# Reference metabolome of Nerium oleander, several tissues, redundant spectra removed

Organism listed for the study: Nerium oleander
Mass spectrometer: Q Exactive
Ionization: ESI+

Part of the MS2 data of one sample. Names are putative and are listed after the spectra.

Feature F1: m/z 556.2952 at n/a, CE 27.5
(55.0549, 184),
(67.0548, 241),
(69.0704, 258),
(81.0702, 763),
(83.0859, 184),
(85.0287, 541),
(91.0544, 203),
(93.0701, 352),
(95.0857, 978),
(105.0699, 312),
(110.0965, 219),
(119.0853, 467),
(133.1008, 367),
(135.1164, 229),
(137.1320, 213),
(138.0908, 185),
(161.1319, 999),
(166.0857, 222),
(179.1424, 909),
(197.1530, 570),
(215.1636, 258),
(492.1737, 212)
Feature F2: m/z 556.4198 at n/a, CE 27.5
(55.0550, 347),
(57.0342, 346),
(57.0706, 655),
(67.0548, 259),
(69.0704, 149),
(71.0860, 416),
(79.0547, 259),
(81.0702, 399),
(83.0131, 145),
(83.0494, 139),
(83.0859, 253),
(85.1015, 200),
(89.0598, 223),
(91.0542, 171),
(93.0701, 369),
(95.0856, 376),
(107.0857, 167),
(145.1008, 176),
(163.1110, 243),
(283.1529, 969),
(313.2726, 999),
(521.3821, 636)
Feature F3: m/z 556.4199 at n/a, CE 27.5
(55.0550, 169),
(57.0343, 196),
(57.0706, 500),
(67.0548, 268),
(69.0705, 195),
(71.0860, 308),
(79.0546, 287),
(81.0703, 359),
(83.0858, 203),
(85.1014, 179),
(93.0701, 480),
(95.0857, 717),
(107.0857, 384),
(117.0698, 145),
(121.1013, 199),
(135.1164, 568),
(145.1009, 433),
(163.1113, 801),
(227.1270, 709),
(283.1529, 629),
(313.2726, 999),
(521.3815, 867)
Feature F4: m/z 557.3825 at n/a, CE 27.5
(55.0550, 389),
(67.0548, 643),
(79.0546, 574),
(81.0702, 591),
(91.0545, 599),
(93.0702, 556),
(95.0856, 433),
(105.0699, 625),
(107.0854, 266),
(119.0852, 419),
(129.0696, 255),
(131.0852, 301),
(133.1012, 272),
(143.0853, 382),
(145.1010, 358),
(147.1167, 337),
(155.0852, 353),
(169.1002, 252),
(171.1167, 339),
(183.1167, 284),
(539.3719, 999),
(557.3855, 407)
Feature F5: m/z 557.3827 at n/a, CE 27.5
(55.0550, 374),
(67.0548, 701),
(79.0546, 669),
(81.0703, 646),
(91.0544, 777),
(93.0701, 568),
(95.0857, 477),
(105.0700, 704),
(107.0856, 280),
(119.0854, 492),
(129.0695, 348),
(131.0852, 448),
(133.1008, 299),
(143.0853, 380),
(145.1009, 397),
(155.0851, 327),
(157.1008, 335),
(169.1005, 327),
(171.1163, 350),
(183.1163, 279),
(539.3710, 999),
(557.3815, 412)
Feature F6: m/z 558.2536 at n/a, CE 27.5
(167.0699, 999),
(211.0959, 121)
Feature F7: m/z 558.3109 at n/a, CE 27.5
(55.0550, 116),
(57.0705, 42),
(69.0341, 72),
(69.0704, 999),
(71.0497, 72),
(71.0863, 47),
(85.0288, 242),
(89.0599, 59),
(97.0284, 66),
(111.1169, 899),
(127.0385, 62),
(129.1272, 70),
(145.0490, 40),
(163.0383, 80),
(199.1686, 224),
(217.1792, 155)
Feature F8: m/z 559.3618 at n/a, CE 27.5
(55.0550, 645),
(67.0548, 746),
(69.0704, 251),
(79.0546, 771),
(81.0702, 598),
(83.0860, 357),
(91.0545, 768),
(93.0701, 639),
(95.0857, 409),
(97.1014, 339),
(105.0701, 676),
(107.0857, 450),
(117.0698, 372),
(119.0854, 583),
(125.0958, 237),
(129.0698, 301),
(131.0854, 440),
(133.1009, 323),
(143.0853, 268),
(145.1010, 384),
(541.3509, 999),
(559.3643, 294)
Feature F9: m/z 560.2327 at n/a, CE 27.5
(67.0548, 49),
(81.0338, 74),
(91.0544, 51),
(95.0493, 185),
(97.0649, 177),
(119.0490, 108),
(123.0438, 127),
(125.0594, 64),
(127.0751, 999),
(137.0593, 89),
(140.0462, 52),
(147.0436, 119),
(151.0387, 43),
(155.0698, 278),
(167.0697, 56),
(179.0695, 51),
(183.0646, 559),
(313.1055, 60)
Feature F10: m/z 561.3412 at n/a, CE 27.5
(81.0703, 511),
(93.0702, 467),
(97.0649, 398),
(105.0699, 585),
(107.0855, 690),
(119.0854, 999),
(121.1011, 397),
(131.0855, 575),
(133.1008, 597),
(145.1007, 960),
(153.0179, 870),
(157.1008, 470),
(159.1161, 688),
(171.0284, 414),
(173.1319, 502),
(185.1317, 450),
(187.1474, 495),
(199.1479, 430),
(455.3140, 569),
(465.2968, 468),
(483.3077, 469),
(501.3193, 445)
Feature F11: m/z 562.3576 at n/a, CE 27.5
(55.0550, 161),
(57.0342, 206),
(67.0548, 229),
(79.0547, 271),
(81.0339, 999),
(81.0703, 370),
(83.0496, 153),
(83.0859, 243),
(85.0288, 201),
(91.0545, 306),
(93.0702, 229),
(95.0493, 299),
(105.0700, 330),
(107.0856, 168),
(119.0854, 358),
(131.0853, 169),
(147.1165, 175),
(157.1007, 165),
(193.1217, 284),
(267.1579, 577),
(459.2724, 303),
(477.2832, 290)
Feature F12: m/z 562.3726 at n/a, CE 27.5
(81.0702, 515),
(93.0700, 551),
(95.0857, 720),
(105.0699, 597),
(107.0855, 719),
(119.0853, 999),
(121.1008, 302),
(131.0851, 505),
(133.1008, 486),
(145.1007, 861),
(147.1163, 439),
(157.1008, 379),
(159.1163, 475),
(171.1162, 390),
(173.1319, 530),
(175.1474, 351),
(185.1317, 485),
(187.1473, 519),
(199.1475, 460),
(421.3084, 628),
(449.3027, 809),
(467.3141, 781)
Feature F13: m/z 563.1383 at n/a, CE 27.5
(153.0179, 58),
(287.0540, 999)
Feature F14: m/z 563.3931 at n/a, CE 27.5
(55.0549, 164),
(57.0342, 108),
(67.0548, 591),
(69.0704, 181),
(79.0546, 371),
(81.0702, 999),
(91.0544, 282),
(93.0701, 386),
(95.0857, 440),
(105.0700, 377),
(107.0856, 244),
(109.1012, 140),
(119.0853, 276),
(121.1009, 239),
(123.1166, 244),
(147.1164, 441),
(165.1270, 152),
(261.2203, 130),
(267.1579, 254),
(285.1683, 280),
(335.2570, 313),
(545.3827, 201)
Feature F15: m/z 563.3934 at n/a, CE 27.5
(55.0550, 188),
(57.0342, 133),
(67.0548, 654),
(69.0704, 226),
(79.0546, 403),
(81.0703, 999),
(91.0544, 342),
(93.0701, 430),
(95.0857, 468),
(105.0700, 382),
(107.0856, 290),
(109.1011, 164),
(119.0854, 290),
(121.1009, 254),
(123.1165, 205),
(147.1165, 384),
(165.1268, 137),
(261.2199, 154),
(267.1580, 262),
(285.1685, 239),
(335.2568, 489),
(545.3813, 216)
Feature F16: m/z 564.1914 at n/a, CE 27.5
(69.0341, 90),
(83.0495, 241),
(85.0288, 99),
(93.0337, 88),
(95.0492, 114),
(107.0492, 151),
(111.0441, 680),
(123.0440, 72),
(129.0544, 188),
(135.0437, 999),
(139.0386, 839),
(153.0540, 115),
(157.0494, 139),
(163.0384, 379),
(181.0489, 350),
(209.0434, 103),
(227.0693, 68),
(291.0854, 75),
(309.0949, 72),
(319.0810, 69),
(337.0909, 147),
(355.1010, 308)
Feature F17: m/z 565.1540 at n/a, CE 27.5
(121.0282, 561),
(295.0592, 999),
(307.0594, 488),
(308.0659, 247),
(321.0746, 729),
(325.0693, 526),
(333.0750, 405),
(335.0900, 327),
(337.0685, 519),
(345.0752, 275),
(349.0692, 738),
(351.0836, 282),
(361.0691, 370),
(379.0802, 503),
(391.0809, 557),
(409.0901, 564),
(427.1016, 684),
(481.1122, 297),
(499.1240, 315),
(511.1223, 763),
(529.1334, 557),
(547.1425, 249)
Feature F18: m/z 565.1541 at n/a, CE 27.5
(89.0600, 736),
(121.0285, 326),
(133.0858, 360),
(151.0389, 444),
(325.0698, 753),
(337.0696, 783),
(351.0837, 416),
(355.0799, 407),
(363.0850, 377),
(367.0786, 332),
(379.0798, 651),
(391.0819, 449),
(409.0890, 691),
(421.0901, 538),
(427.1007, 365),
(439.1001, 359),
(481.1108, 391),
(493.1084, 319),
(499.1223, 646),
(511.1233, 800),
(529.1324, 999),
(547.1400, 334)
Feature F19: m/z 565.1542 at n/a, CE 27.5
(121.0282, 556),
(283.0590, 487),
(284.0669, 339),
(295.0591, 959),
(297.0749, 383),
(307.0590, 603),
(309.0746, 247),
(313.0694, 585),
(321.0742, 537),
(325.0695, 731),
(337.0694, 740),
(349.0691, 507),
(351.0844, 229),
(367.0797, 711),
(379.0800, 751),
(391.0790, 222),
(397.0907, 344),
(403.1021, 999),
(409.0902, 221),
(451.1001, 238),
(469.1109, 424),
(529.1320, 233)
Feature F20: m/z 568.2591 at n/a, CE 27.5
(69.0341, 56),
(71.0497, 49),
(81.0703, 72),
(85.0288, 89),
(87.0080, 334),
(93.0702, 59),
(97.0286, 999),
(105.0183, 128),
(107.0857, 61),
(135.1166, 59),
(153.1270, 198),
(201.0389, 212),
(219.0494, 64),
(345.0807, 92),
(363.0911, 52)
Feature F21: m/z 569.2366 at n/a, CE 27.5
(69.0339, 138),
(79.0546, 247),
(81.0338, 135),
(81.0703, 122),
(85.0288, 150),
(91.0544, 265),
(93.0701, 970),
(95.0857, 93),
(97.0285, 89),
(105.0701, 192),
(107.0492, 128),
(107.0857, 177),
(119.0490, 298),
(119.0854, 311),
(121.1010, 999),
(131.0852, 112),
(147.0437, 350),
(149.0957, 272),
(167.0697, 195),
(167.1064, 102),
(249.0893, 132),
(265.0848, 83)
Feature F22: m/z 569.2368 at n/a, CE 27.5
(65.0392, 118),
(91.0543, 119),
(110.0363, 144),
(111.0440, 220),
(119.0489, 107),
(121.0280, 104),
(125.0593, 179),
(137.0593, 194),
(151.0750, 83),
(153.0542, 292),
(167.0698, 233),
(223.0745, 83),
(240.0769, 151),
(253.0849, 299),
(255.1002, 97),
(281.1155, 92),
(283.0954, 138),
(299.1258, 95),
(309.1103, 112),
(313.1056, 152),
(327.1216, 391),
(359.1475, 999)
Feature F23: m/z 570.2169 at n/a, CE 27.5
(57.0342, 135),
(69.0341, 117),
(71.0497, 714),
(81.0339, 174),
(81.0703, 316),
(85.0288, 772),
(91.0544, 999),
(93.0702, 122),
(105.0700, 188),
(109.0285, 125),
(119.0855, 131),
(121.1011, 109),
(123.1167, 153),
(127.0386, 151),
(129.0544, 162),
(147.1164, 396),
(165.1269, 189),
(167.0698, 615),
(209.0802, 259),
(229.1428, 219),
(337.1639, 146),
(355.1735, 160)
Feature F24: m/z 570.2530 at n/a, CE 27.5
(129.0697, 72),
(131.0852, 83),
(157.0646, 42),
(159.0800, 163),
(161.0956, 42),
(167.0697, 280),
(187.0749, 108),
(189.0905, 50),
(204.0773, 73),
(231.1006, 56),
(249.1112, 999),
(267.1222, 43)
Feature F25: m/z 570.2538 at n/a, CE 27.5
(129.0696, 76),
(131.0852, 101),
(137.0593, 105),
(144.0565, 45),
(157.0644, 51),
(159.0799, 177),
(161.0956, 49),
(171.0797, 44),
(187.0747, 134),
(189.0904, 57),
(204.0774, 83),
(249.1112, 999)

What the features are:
F1 (556.2952): The ion is C24H46NO13+.
Fragment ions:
  m/z 55.0549 C4H7+
  m/z 67.0548 C5H7+
  m/z 69.0704 C5H9+
  m/z 81.0702 C6H9+
  m/z 83.0859 C6H11+
  m/z 85.0287 C4H5O2+
  m/z 91.0544 C7H7+
  m/z 93.0701 C7H9+
  m/z 95.0857 C7H11+
  m/z 105.0699 C8H9+
  m/z 119.0853 C9H11+
  m/z 133.1008 C10H13+
  m/z 135.1164 C10H15+
  m/z 137.1320 C10H17+
  m/z 161.1319 C12H17+
  m/z 166.0857 C9H12NO2+
  m/z 179.1424 C12H19O+
  m/z 197.1530 C12H21O2+
  m/z 215.1636 C12H23O3+
F2 (556.4198): Ion C31H58NO7+, likely [M+NH4]+ of C31H54O7; structure open. Class: Glycerolipids.
Fragment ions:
  m/z 55.0550 C4H7+
  m/z 57.0342 C3H5O+
  m/z 57.0706 C4H9+
  m/z 67.0548 C5H7+
  m/z 69.0704 C5H9+
  m/z 71.0860 C5H11+
  m/z 79.0547 C6H7+
  m/z 81.0702 C6H9+
  m/z 83.0131 C4H3O2+
  m/z 83.0494 C5H7O+
  m/z 83.0859 C6H11+
  m/z 85.1015 C6H13+
  m/z 91.0542 C7H7+
  m/z 93.0701 C7H9+
  m/z 95.0856 C7H11+
  m/z 107.0857 C8H11+
  m/z 145.1008 C11H13+
  m/z 163.1110 C11H15O+
  m/z 283.1529 C15H23O5+
  m/z 313.2726 C19H37O3+
  m/z 521.3821 C31H53O6+ loss of H2O + NH3
F3 (556.4199): Ion C31H58NO7+, likely [M+NH4]+ of C31H54O7; structure open.
Fragment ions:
  m/z 55.0550 C4H7+
  m/z 57.0343 C3H5O+
  m/z 57.0706 C4H9+
  m/z 67.0548 C5H7+
  m/z 69.0705 C5H9+
  m/z 71.0860 C5H11+
  m/z 79.0546 C6H7+
  m/z 81.0703 C6H9+
  m/z 83.0858 C6H11+
  m/z 85.1014 C6H13+
  m/z 93.0701 C7H9+
  m/z 95.0857 C7H11+
  m/z 107.0857 C8H11+
  m/z 117.0698 C9H9+
  m/z 121.1013 C9H13+
  m/z 135.1164 C10H15+
  m/z 145.1009 C11H13+
  m/z 163.1113 C11H15O+
  m/z 227.1270 C12H19O4+
  m/z 283.1529 C15H23O5+
  m/z 313.2726 C19H37O3+
  m/z 521.3815 C31H53O6+ loss of H2O + NH3
F4 (557.3825): The ion is C34H53O6+.
Fragment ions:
  m/z 55.0550 C4H7+
  m/z 67.0548 C5H7+
  m/z 79.0546 C6H7+
  m/z 81.0702 C6H9+
  m/z 91.0545 C7H7+
  m/z 93.0702 C7H9+
  m/z 95.0856 C7H11+
  m/z 105.0699 C8H9+
  m/z 107.0854 C8H11+
  m/z 119.0852 C9H11+
  m/z 129.0696 C10H9+
  m/z 131.0852 C10H11+
  m/z 133.1012 C10H13+
  m/z 143.0853 C11H11+
  m/z 145.1010 C11H13+
  m/z 147.1167 C11H15+
  m/z 155.0852 C12H11+
  m/z 169.1002 C13H13+
  m/z 171.1167 C13H15+
  m/z 183.1167 C14H15+
  m/z 539.3719 C34H51O5+ loss of H2O
  m/z 557.3855 C34H53O6+ (precursor)
F5 (557.3827): The ion is C34H53O6+.
Fragment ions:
  m/z 55.0550 C4H7+
  m/z 67.0548 C5H7+
  m/z 79.0546 C6H7+
  m/z 81.0703 C6H9+
  m/z 91.0544 C7H7+
  m/z 93.0701 C7H9+
  m/z 95.0857 C7H11+
  m/z 105.0700 C8H9+
  m/z 107.0856 C8H11+
  m/z 119.0854 C9H11+
  m/z 129.0695 C10H9+
  m/z 131.0852 C10H11+
  m/z 133.1008 C10H13+
  m/z 143.0853 C11H11+
  m/z 145.1009 C11H13+
  m/z 155.0851 C12H11+
  m/z 157.1008 C12H13+
  m/z 169.1005 C13H13+
  m/z 171.1163 C13H15+
  m/z 183.1163 C14H15+
  m/z 539.3710 C34H51O5+ loss of H2O
  m/z 557.3815 C34H53O6+ (precursor)
F6 (558.2536): The ion is C26H40NO12+.
Fragment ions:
  m/z 167.0699 C9H11O3+
  m/z 211.0959 C11H15O4+
F7 (558.3109): Ion C24H48NO13+, likely [M+NH4]+ of C24H44O13; structure open.
Fragment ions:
  m/z 55.0550 C4H7+
  m/z 57.0705 C4H9+
  m/z 69.0341 C4H5O+
  m/z 69.0704 C5H9+
  m/z 71.0497 C4H7O+
  m/z 71.0863 C5H11+
  m/z 85.0288 C4H5O2+
  m/z 89.0599 C4H9O2+
  m/z 97.0284 C5H5O2+
  m/z 111.1169 C8H15+
  m/z 127.0385 C6H7O3+
  m/z 129.1272 C8H17O+
  m/z 145.0490 C6H9O4+
  m/z 163.0383 C9H7O3+
  m/z 199.1686 C12H23O2+
  m/z 217.1792 C12H25O3+
F8 (559.3618): The ion is C33H51O7+.
Fragment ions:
  m/z 55.0550 C4H7+
  m/z 67.0548 C5H7+
  m/z 69.0704 C5H9+
  m/z 79.0546 C6H7+
  m/z 81.0702 C6H9+
  m/z 83.0860 C6H11+
  m/z 91.0545 C7H7+
  m/z 93.0701 C7H9+
  m/z 95.0857 C7H11+
  m/z 97.1014 C7H13+
  m/z 105.0701 C8H9+
  m/z 107.0857 C8H11+
  m/z 117.0698 C9H9+
  m/z 119.0854 C9H11+
  m/z 125.0958 C8H13O+
  m/z 129.0698 C10H9+
  m/z 131.0854 C10H11+
  m/z 133.1009 C10H13+
  m/z 143.0853 C11H11+
  m/z 145.1010 C11H13+
  m/z 541.3509 C33H49O6+ loss of H2O
  m/z 559.3643 C33H51O7+ (precursor)
F9 (560.2327): Ion C25H38NO13+, likely [M+NH4]+ of C25H34O13; structure open.
Fragment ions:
  m/z 67.0548 C5H7+
  m/z 81.0338 C5H5O+
  m/z 91.0544 C7H7+
  m/z 95.0493 C6H7O+
  m/z 97.0649 C6H9O+
  m/z 119.0490 C8H7O+
  m/z 123.0438 C7H7O2+
  m/z 125.0594 C7H9O2+
  m/z 127.0751 C7H11O2+
  m/z 137.0593 C8H9O2+
  m/z 147.0436 C9H7O2+
  m/z 151.0387 C8H7O3+
  m/z 155.0698 C8H11O3+
  m/z 167.0697 C9H11O3+
  m/z 179.0695 C10H11O3+
  m/z 183.0646 C9H11O4+
F10 (561.3412): The ion is C32H49O8+.
Fragment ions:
  m/z 81.0703 C6H9+
  m/z 93.0702 C7H9+
  m/z 97.0649 C6H9O+
  m/z 105.0699 C8H9+
  m/z 107.0855 C8H11+
  m/z 119.0854 C9H11+
  m/z 121.1011 C9H13+
  m/z 131.0855 C10H11+
  m/z 133.1008 C10H13+
  m/z 145.1007 C11H13+
  m/z 153.0179 C7H5O4+
  m/z 157.1008 C12H13+
  m/z 159.1161 C12H15+
  m/z 171.0284 C7H7O5+
  m/z 173.1319 C13H17+
  m/z 185.1317 C14H17+
  m/z 187.1474 C14H19+
  m/z 199.1479 C15H19+
  m/z 455.3140 C29H43O4+ loss of C3H6O4
  m/z 501.3193 C30H45O6+ loss of C2H4O2
F11 (562.3576): Ion C28H52NO10+, likely [M+NH4]+ of C28H48O10; structure open.
Fragment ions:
  m/z 55.0550 C4H7+
  m/z 57.0342 C3H5O+
  m/z 67.0548 C5H7+
  m/z 79.0547 C6H7+
  m/z 81.0339 C5H5O+
  m/z 81.0703 C6H9+
  m/z 83.0496 C5H7O+
  m/z 83.0859 C6H11+
  m/z 85.0288 C4H5O2+
  m/z 91.0545 C7H7+
  m/z 93.0702 C7H9+
  m/z 95.0493 C6H7O+
  m/z 105.0700 C8H9+
  m/z 107.0856 C8H11+
  m/z 119.0854 C9H11+
  m/z 131.0853 C10H11+
  m/z 147.1165 C11H15+
  m/z 157.1007 C12H13+
  m/z 193.1217 C12H17O2+
  m/z 267.1579 C15H23O4+
  m/z 459.2724 C27H39O6+ loss of CH13NO4
  m/z 477.2832 C27H41O7+ loss of CH11NO3
F12 (562.3726): Ion C32H52NO7+, likely [M+NH4]+ of C32H48O7; structure open.
Fragment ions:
  m/z 81.0702 C6H9+
  m/z 93.0700 C7H9+
  m/z 95.0857 C7H11+
  m/z 105.0699 C8H9+
  m/z 107.0855 C8H11+
  m/z 119.0853 C9H11+
  m/z 121.1008 C9H13+
  m/z 131.0851 C10H11+
  m/z 133.1008 C10H13+
  m/z 145.1007 C11H13+
  m/z 147.1163 C11H15+
  m/z 157.1008 C12H13+
  m/z 159.1163 C12H15+
  m/z 171.1162 C13H15+
  m/z 173.1319 C13H17+
  m/z 175.1474 C13H19+
  m/z 185.1317 C14H17+
  m/z 187.1473 C14H19+
  m/z 199.1475 C15H19+
  m/z 421.3084 C29H41O2+ loss of C3H11NO5
  m/z 467.3141 C30H43O4+ loss of C2H9NO3
F13 (563.1383): The ion is C26H27O14+.
Fragment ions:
  m/z 153.0179 C7H5O4+
  m/z 287.0540 C15H11O6+
F14 (563.3931): The ion is C33H55O7+.
Fragment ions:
  m/z 55.0549 C4H7+
  m/z 57.0342 C3H5O+
  m/z 67.0548 C5H7+
  m/z 69.0704 C5H9+
  m/z 79.0546 C6H7+
  m/z 81.0702 C6H9+
  m/z 91.0544 C7H7+
  m/z 93.0701 C7H9+
  m/z 95.0857 C7H11+
  m/z 105.0700 C8H9+
  m/z 107.0856 C8H11+
  m/z 109.1012 C8H13+
  m/z 119.0853 C9H11+
  m/z 121.1009 C9H13+
  m/z 123.1166 C9H15+
  m/z 147.1164 C11H15+
  m/z 165.1270 C11H17O+
  m/z 261.2203 C18H29O+
  m/z 267.1579 C15H23O4+
  m/z 335.2570 C21H35O3+
  m/z 545.3827 C33H53O6+ loss of H2O
F15 (563.3934): The ion is C33H55O7+.
Fragment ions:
  m/z 55.0550 C4H7+
  m/z 57.0342 C3H5O+
  m/z 67.0548 C5H7+
  m/z 69.0704 C5H9+
  m/z 79.0546 C6H7+
  m/z 81.0703 C6H9+
  m/z 91.0544 C7H7+
  m/z 93.0701 C7H9+
  m/z 95.0857 C7H11+
  m/z 105.0700 C8H9+
  m/z 107.0856 C8H11+
  m/z 109.1011 C8H13+
  m/z 119.0854 C9H11+
  m/z 121.1009 C9H13+
  m/z 123.1165 C9H15+
  m/z 147.1165 C11H15+
  m/z 165.1268 C11H17O+
  m/z 267.1580 C15H23O4+
  m/z 285.1685 C15H25O5+
  m/z 335.2568 C21H35O3+
  m/z 545.3813 C33H53O6+ loss of H2O
F16 (564.1914): Ion formula probably C23H34NO15+.
Fragment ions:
  m/z 69.0341 C4H5O+
  m/z 83.0495 C5H7O+
  m/z 85.0288 C4H5O2+
  m/z 93.0337 C6H5O+
  m/z 95.0492 C6H7O+
  m/z 107.0492 C7H7O+
  m/z 111.0441 C6H7O2+
  m/z 123.0440 C7H7O2+
  m/z 129.0544 C6H9O3+
  m/z 135.0437 C8H7O2+
  m/z 139.0386 C7H7O3+
  m/z 153.0540 C8H9O3+
  m/z 157.0494 C7H9O4+
  m/z 163.0384 C9H7O3+
  m/z 181.0489 C9H9O4+
  m/z 209.0434 C10H9O5+
  m/z 227.0693 C14H11O3+
  m/z 291.0854 C15H15O6+
  m/z 337.0909 C16H17O8+
  m/z 355.1010 C16H19O9+
F17 (565.1540): Schaftoside, O=c1cc(-c2ccc(O)cc2)oc2c(C3OCC(O)C(O)C3O)c(O)c(C3OC(CO)C(O)C(O)C3O)c(O)c12 or a close isomer (C26H28O14, [M+H]+).
Fragment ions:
  m/z 121.0282 C7H5O2+
  m/z 295.0592 C17H11O5+
  m/z 307.0594 C18H11O5+
  m/z 321.0746 C19H13O5+
  m/z 325.0693 C18H13O6+
  m/z 335.0900 C20H15O5+
  m/z 427.1016 C22H19O9+ loss of C4H10O5
  m/z 481.1122 C25H21O10+ loss of CH8O4
  m/z 499.1240 C25H23O11+ loss of CH6O3
  m/z 511.1223 C26H23O11+ loss of 3 H2O
  m/z 529.1334 C26H25O12+ loss of 2 H2O
  m/z 547.1425 C26H27O13+ loss of H2O
Structure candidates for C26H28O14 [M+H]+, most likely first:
  Schaftoside, O=c1cc(-c2ccc(O)cc2)oc2c(C3OCC(O)C(O)C3O)c(O)c(C3OC(CO)C(O)C(O)C3O)c(O)c12: 12%
  Isoschaftoside, O=c1cc(-c2ccc(O)cc2)oc2c(C3OC(CO)C(O)C(O)C3O)c(O)c(C3OCC(O)C(O)C3O)c(O)c12: 8%
  O=c1c(C2OCC(O)C(O)C2O)c(-c2ccc(O)cc2)oc2cc(O)c(C3OC(CO)C(O)C(O)C3O)c(O)c12: 4%
  not listed: 76%
F18 (565.1541): Schaftoside, O=c1cc(-c2ccc(O)cc2)oc2c(C3OCC(O)C(O)C3O)c(O)c(C3OC(CO)C(O)C(O)C3O)c(O)c12 or a close isomer (C26H28O14, [M+H]+).
Fragment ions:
  m/z 89.0600 C4H9O2+
  m/z 121.0285 C7H5O2+
  m/z 133.0858 C6H13O3+
  m/z 151.0389 C8H7O3+
  m/z 325.0698 C18H13O6+
  m/z 337.0696 C19H13O6+
  m/z 355.0799 C19H15O7+
  m/z 421.0901 C23H17O8+ loss of C3H12O6
  m/z 427.1007 C22H19O9+ loss of C4H10O5
  m/z 481.1108 C25H21O10+ loss of CH8O4
  m/z 499.1223 C25H23O11+ loss of CH6O3
  m/z 511.1233 C26H23O11+ loss of 3 H2O
  m/z 529.1324 C26H25O12+ loss of 2 H2O
Structure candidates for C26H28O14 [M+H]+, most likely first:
  Schaftoside, O=c1cc(-c2ccc(O)cc2)oc2c(C3OCC(O)C(O)C3O)c(O)c(C3OC(CO)C(O)C(O)C3O)c(O)c12: 12%
  Isoschaftoside, O=c1cc(-c2ccc(O)cc2)oc2c(C3OC(CO)C(O)C(O)C3O)c(O)c(C3OCC(O)C(O)C3O)c(O)c12: 9%
  not listed: 79%
F19 (565.1542): Isoschaftoside, O=c1cc(-c2ccc(O)cc2)oc2c(C3OC(CO)C(O)C(O)C3O)c(O)c(C3OCC(O)C(O)C3O)c(O)c12 or a close isomer (C26H28O14, [M+H]+).
Fragment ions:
  m/z 121.0282 C7H5O2+
  m/z 283.0590 C16H11O5+
  m/z 284.0669 C16H12O5+•
  m/z 295.0591 C17H11O5+
  m/z 297.0749 C17H13O5+
  m/z 307.0590 C18H11O5+
  m/z 309.0746 C18H13O5+
  m/z 313.0694 C17H13O6+
  m/z 325.0695 C18H13O6+
  m/z 337.0694 C19H13O6+
  m/z 367.0797 C20H15O7+ loss of C6H14O7
  m/z 397.0907 C21H17O8+ loss of C5H12O6
  m/z 403.1021 C20H19O9+ loss of C6H10O5
  m/z 469.1109 C24H21O10+ loss of C2H8O4
  m/z 529.1320 C26H25O12+ loss of 2 H2O
Structure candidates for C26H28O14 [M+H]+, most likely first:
  Isoschaftoside, O=c1cc(-c2ccc(O)cc2)oc2c(C3OC(CO)C(O)C(O)C3O)c(O)c(C3OCC(O)C(O)C3O)c(O)c12: 17%
  Schaftoside, O=c1cc(-c2ccc(O)cc2)oc2c(C3OCC(O)C(O)C3O)c(O)c(C3OC(CO)C(O)C(O)C3O)c(O)c12: 15%
  not listed: 68%
F20 (568.2591): Ion C24H42NO14+, likely [M+NH4]+ of C24H38O14; structure open.
Fragment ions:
  m/z 69.0341 C4H5O+
  m/z 71.0497 C4H7O+
  m/z 81.0703 C6H9+
  m/z 85.0288 C4H5O2+
  m/z 87.0080 C3H3O3+
  m/z 93.0702 C7H9+
  m/z 97.0286 C5H5O2+
  m/z 105.0183 C3H5O4+
  m/z 107.0857 C8H11+
  m/z 135.1166 C10H15+
  m/z 153.1270 C10H17O+
  m/z 201.0389 C8H9O6+
  m/z 219.0494 C8H11O7+
  m/z 363.0911 C14H19O11+
F21 (569.2366): Formula only (level 4): ion C31H37O10+; adduct uncertain.
Fragment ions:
  m/z 69.0339 C4H5O+
  m/z 79.0546 C6H7+
  m/z 81.0338 C5H5O+
  m/z 81.0703 C6H9+
  m/z 85.0288 C4H5O2+
  m/z 91.0544 C7H7+
  m/z 93.0701 C7H9+
  m/z 95.0857 C7H11+
  m/z 97.0285 C5H5O2+
  m/z 105.0701 C8H9+
  m/z 107.0492 C7H7O+
  m/z 107.0857 C8H11+
  m/z 119.0490 C8H7O+
  m/z 119.0854 C9H11+
  m/z 121.1010 C9H13+
  m/z 131.0852 C10H11+
  m/z 147.0437 C9H7O2+
  m/z 149.0957 C10H13O+
  m/z 167.0697 C9H11O3+
  m/z 167.1064 C10H15O2+
  m/z 265.0848 C17H13O3+
F22 (569.2368): The ion is C31H37O10+.
Fragment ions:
  m/z 65.0392 C5H5+
  m/z 91.0543 C7H7+
  m/z 110.0363 C6H6O2+•
  m/z 111.0440 C6H7O2+
  m/z 119.0489 C8H7O+
  m/z 121.0280 C7H5O2+
  m/z 125.0593 C7H9O2+
  m/z 137.0593 C8H9O2+
  m/z 151.0750 C9H11O2+
  m/z 153.0542 C8H9O3+
  m/z 167.0698 C9H11O3+
  m/z 223.0745 C15H11O2+
  m/z 240.0769 C15H12O3+•
  m/z 253.0849 C16H13O3+
  m/z 283.0954 C17H15O4+
  m/z 313.1056 C18H17O5+
  m/z 327.1216 C19H19O5+
  m/z 359.1475 C20H23O6+
F23 (570.2169): The ion is C26H36NO13+.
Fragment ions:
  m/z 57.0342 C3H5O+
  m/z 69.0341 C4H5O+
  m/z 71.0497 C4H7O+
  m/z 81.0339 C5H5O+
  m/z 81.0703 C6H9+
  m/z 85.0288 C4H5O2+
  m/z 91.0544 C7H7+
  m/z 93.0702 C7H9+
  m/z 105.0700 C8H9+
  m/z 109.0285 C6H5O2+
  m/z 119.0855 C9H11+
  m/z 121.1011 C9H13+
  m/z 123.1167 C9H15+
  m/z 127.0386 C6H7O3+
  m/z 129.0544 C6H9O3+
  m/z 147.1164 C11H15+
  m/z 165.1269 C11H17O+
  m/z 167.0698 C9H11O3+
  m/z 209.0802 C11H13O4+
  m/z 229.1428 C12H21O4+
  m/z 337.1639 C18H25O6+
  m/z 355.1735 C18H27O7+
F24 (570.2530): Ion C27H40NO12+, likely [M+NH4]+ of C27H36O12; structure open.
Fragment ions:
  m/z 129.0697 C10H9+
  m/z 131.0852 C10H11+
  m/z 157.0646 C11H9O+
  m/z 159.0800 C11H11O+
  m/z 161.0956 C11H13O+
  m/z 167.0697 C9H11O3+
  m/z 187.0749 C12H11O2+
  m/z 189.0905 C12H13O2+
  m/z 231.1006 C14H15O3+
  m/z 249.1112 C14H17O4+
  m/z 267.1222 C14H19O5+
Structure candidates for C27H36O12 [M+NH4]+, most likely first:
  Lyoniside, COc1cc(C2c3c(cc(OC)c(O)c3OC)CC(CO)C2COC2OCC(O)C(O)C2O)cc(OC)c1O: 23%
  COc1cc(C2c3c(cc(OC)c(O)c3OC)CC(COC3OCC(O)C(O)C3O)C2CO)cc(OC)c1O (in silico): 6%
  not listed: 71%
F25 (570.2538): Ion C27H40NO12+, likely [M+NH4]+ of C27H36O12; structure open.
Fragment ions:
  m/z 129.0696 C10H9+
  m/z 131.0852 C10H11+
  m/z 137.0593 C8H9O2+
  m/z 157.0644 C11H9O+
  m/z 159.0799 C11H11O+
  m/z 161.0956 C11H13O+
  m/z 171.0797 C12H11O+
  m/z 187.0747 C12H11O2+
  m/z 189.0904 C12H13O2+
  m/z 249.1112 C14H17O4+
Structure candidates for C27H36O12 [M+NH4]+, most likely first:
  Lyoniside, COc1cc(C2c3c(cc(OC)c(O)c3OC)CC(CO)C2COC2OCC(O)C(O)C2O)cc(OC)c1O: 23%
  COc1cc(C2c3c(cc(OC)c(O)c3OC)CC(COC3OCC(O)C(O)C3O)C2CO)cc(OC)c1O (in silico): 6%
  not listed: 71%
